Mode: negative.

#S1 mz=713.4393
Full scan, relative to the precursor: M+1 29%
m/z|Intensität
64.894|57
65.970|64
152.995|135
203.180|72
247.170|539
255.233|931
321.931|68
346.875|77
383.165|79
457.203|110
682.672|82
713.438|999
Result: Fragments are those of a phosphatidylglycerol (or its isomer BMP). Mass fits PG 16:0_16:4, C38H67O10P, as [M-H]-. RT = 9.8 min Collision energy 21.5.

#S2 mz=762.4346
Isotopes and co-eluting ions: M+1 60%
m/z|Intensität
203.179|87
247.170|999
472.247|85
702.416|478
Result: Level 3: PC 16:4_16:4 | C40H64NO8P | [M+HCOO]-. RT = 6.3 min Collision energy 21.5.

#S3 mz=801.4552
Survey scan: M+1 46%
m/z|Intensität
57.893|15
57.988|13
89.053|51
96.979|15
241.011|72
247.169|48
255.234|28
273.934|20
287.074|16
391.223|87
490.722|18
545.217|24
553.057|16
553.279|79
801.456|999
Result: Lipid: PI 16:0_16:4 (C41H71O13P, [M-H]-). Chain lengths come from the fragments; sn-positions and double-bond positions are open. RT = 9.5 min Collision energy 21.5.

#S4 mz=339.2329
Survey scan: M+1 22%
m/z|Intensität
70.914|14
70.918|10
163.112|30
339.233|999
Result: C23H31O2-; most likely C23H32O2 as [M-H]-. No structure assigned. Estimated probability 0.97. RT = 10.3 min Collision energy 21.5.
Candidates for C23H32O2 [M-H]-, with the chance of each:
2,2`-Methylenebis(6-tert-butyl-p-cresol), Cc1cc(Cc2cc(C)cc(C(C)(C)C)c2O)c(O)c(C(C)(C)C)c1 (0.30)
Cc1cc(Cc2cc(C)c(O)c(C(C)(C)C)c2)cc(C(C)(C)C)c1O (0.05)
Cc1cc(O)c(C(C)(C)C)cc1Cc1cc(C(C)(C)C)c(O)cc1C (0.04)
something else (0.61)

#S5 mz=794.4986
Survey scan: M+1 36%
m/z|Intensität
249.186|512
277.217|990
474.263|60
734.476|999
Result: Head-group and chain ions give phosphatidylcholine: PC 16:3_18:3, C42H72NO8P, [M+HCOO]-. Double-bond positions are not determined. RT = 8.8 min Collision energy 21.5.

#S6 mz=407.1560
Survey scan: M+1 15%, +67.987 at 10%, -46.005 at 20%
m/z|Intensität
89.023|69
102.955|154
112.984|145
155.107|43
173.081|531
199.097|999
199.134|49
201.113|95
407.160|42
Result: Composition C17H27O11-; not identified further. Estimated probability 1.00. RT = 1.0 min Collision energy 21.5.

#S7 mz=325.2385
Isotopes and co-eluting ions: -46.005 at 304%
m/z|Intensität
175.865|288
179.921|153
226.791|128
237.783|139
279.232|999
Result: Composition C19H33O4-; not identified further. Estimated probability 1.00. RT = 5.6 min Collision energy 21.5.

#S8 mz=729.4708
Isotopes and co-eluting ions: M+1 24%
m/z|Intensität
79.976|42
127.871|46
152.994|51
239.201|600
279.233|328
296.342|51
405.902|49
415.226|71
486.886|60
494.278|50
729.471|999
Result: C39H70O10P-; most likely C39H71O10P as [M-H]-. No structure assigned. Estimated probability 0.97. RT = 11.2 min Collision energy 21.5.

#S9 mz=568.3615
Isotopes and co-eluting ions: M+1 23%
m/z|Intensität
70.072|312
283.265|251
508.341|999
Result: Composition C27H55NO9P-; not identified further. Estimated probability 1.00. RT = 4.6 min Collision energy 21.5.

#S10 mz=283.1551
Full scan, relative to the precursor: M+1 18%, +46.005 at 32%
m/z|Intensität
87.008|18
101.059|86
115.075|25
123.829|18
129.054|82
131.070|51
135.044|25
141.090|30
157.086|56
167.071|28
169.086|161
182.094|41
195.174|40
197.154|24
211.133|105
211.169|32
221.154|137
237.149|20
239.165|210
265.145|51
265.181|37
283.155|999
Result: Composition C15H23O5-; not identified further. Estimated probability 0.99. RT = 1.1 min Collision energy 21.5.

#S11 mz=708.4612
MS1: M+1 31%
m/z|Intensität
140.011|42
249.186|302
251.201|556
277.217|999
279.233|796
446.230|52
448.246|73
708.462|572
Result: Lipid: PE 34:5 (C39H68NO8P, [M-H]-). Only the total of carbons and double bonds is known. RT = 10.1 min Collision energy 21.5.

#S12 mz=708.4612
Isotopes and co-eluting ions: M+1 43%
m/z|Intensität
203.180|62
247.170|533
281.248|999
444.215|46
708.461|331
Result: [M-H]- of PE 34:5, C39H68NO8P. Estimated probability 0.98. RT = 11.0 min Collision energy 21.5.

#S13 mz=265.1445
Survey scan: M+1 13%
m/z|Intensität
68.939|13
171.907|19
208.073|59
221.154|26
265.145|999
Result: Composition C15H21O4-; not identified further. Estimated probability 0.95. RT = 5.9 min Collision energy 21.5.

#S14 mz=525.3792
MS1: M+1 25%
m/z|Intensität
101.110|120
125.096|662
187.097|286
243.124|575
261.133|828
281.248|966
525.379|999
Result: Composition C30H53O7-; not identified further. Estimated probability 1.00. RT = 7.5 min Collision energy 21.5.

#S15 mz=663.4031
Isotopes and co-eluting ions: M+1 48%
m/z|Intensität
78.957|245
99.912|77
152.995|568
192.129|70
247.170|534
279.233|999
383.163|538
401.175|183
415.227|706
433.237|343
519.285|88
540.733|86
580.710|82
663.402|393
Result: PA 16:4_18:2, C37H61O8P, [M-H]-; phosphatidic acid by its class-specific fragments. Double-bond positions are not determined. RT = 9.6 min Collision energy 21.5.

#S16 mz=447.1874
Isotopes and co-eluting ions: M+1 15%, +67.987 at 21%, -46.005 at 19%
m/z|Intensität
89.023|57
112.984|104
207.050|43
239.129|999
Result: Composition C20H31O11-; not identified further. Estimated probability 0.94. RT = 1.0 min Collision energy 21.5.

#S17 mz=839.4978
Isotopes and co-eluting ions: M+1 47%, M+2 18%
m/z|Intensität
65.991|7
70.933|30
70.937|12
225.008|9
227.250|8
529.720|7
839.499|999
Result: [M-H]- of SQDG 36:5, C45H76O12S (rule-based lipid annotation). RT = 10.2 min Collision energy 21.5.

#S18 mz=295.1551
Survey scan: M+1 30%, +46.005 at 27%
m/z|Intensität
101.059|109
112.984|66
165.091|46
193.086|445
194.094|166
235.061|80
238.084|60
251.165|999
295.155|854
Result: C16H23O5-; most likely C16H24O5 as [M-H]-. No structure assigned. Estimated probability 0.94. RT = 1.1 min Collision energy 21.5.
Candidates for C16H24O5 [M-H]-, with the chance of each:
CC(C)C1OC(=O)C2C1C1CCC2(OC(=O)C(C)(C)C)O1 (0.07)
CC(C)CCC(=O)C1(O)CC(=O)C(C(=O)CC(C)C)=C1O (0.05)
CC1=C(O)C(O)(CC(C)C)C(=O)C(C(=O)CC(C)C)=C1O (in silico) (0.04)
CC(C)CCC1=C(O)C(O)C(=O)C(C(=O)CC(C)C)=C1O (0.03)
something else (0.81)

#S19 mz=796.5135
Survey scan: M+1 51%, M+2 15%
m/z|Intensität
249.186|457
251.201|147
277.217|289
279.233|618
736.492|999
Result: Level 3: PC 16:3_18:2 | C42H74NO8P | [M+HCOO]-. Chain lengths come from the fragments; sn-positions and double-bond positions are open. RT = 9.9 min Collision energy 21.5.

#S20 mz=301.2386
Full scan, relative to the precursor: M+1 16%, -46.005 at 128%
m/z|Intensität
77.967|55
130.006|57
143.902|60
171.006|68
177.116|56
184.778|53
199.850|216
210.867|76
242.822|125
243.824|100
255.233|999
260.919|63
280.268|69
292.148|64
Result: Composition C17H33O4-; not identified further. Estimated probability 1.00. RT = 6.8 min Collision energy 21.5.

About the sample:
Organism: Solanum lycopersicum
MS platform: Thermo Q Exactive Plus Orbitrap
Material: roots
Extract: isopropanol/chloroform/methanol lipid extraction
Treatment: hypoxia (48 h waterlogging)
Method: C30 reversed phase, negative mode
Strain: Moneymaker
Project: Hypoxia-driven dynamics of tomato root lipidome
